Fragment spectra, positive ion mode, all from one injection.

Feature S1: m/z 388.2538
strong (>30%): 89.0602 [C4H9O2+ (*CCOCCO)] 133.0859
medium (5-30%): 177.1121 [C8H17O4+ (*CCOCCOCCOCCO)] 371.2272 [C16H35O9+ loss of NH3]
weak (<5%): 87.0446 [C4H7O2+] 221.1380 283.1749 327.2010
Annotation: [M+NH4]+ of C16H34O9: Octaethylene glycol, OCCOCCOCCOCCOCCOCCOCCOCCO. Class: Organooxygen compounds. Confidence 0.91. RT 218 s.
Ranked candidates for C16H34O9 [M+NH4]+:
Octaethylene glycol, OCCOCCOCCOCCOCCOCCOCCOCCO, p=91%
something else, p=9%

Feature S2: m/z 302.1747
strong (>30%): 302.1747 [precursor]
medium (5-30%): 204.1018 [C12H14NO2+ loss of C6H10O]
weak (<5%): 179.0339 186.0908 [C12H12NO+] 218.1181 [C13H16NO2+ loss of C5H8O] 240.1742 [C17H22N+ loss of CH2O3] 246.1119 249.1119 261.1101 267.1221
Annotation: Ion formula C18H24NO3+; adduct and structure open. Confidence 0.94. RT 222 s.

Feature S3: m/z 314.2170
strong (>30%): 89.0602 [C4H9O2+] 103.0757 [C5H11O2+] 133.0860 297.1904 [C13H29O7+ loss of NH3]
medium (5-30%): 147.1016 [C7H15O3+] 177.1121 233.1174 261.1114 279.1231 297.1349
Annotation: Ion C13H32NO7+, likely [M+NH4]+ of C13H28O7; structure open. Confidence 0.98. RT 223 s.
Ranked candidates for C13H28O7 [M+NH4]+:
hexaethylene glycol monomethyl ether, COCCOCCOCCOCCOCCOCCO, p=46%
something else, p=54%

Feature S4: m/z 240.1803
strong (>30%): 103.0757 [C5H11O2+ (*CCOCCOC)]
medium (5-30%): 147.1015 [C7H15O3+ (*CCOCCOCCOC)] 223.1535 [C10H23O5+ loss of NH3]
weak (<5%): 89.0601 133.0859 172.0429 190.0857 222.1133
Annotation: [M+NH4]+ of C10H22O5: Tetraglyme, COCCOCCOCCOCCOC. Class: Organooxygen compounds. Confidence 0.97. RT 228 s.
Ranked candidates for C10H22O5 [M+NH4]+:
Tetraglyme, COCCOCCOCCOCCOC, p=97%
something else, p=3%

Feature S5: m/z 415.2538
strong (>30%): 89.0602 [C4H9O2+ (*CCOCCO)] 133.0860
medium (5-30%): 87.0447 [C4H7O2+] 177.1124 [C8H17O4+ (*CCOCCOCCOCCO)] 380.1389
weak (<5%): 111.0811 187.1134 316.1242 362.1281 398.1500
Annotation: [M+H]+ of C18H38O10: Nonaethylene glycol, OCCOCCOCCOCCOCCOCCOCCOCCOCCO. Class: Organooxygen compounds. Confidence 0.90. RT 234 s.
Ranked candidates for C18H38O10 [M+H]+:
Nonaethylene glycol, OCCOCCOCCOCCOCCOCCOCCOCCOCCO, p=90%
something else, p=10%

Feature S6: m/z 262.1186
strong (>30%): 217.0971 [C12H13N2O2+ loss of CH3NO] 262.1194 [precursor]
medium (5-30%): 86.0971 [C5H12N+] 149.0342 [C7H5N2O2+] 202.0622 [C10H8N3O2+ loss of C3H8O] 220.0718 [C10H10N3O3+ loss of C3H6] 234.1238 [C12H16N3O2+ loss of CO] 244.9567
weak (<5%): 173.1078 [C11H13N2+ loss of C2H3NO3] 199.0871 [C12H11N2O+ loss of CH5NO2]
Annotation: Level 3: C13H15N3O3 | [M+H]+ | Imazapyr or isomer | CC(C)C1(C)N=C(c2ncccc2C(=O)O)NC1=O. RT 237 s.

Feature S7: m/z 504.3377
strong (>30%): 89.0603 [C4H9O2+] 133.0860
medium (5-30%): 87.0447 [C4H7O2+] 127.0752 [C7H11O2+] 131.0695 [C6H11O3+] 177.1125 [C8H17O4+] 436.7833 458.1023 459.2784
weak (<5%): 504.3389 [precursor]
Annotation: Ion C22H50NO11+, likely [M+NH4]+ of C22H46O11; structure open. Class: Organooxygen compounds. Confidence 0.93. RT 247 s.
Ranked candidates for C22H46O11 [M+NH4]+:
CCOCCOCCOCCOCCOCCOCCOCCOCCOCCOCCO, p=62%
OCCOCCOCCOCCOCCCCOCCOCCOCCOCCOCCO, p=3%
something else, p=35%

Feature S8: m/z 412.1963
strong (>30%): 349.1284 [C18H21O7+ loss of C2H9NO] 359.1493 [C20H23O6+ loss of 2 H2O + NH3] 377.1221 377.1605 [C20H25O7+ loss of H2O + NH3] 395.1264 395.1720 [C20H27O8+ loss of NH3]
medium (5-30%): 313.1433 [C19H21O4+ loss of CH9NO4] 331.1217 331.1505 359.1110
Annotation: Ion C20H30NO8+, likely [M+NH4]+ of C20H26O8; structure open. Confidence 0.93. RT 257 s.

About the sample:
Source given for the study: environmental samples
Acquired on: Q Exactive
Study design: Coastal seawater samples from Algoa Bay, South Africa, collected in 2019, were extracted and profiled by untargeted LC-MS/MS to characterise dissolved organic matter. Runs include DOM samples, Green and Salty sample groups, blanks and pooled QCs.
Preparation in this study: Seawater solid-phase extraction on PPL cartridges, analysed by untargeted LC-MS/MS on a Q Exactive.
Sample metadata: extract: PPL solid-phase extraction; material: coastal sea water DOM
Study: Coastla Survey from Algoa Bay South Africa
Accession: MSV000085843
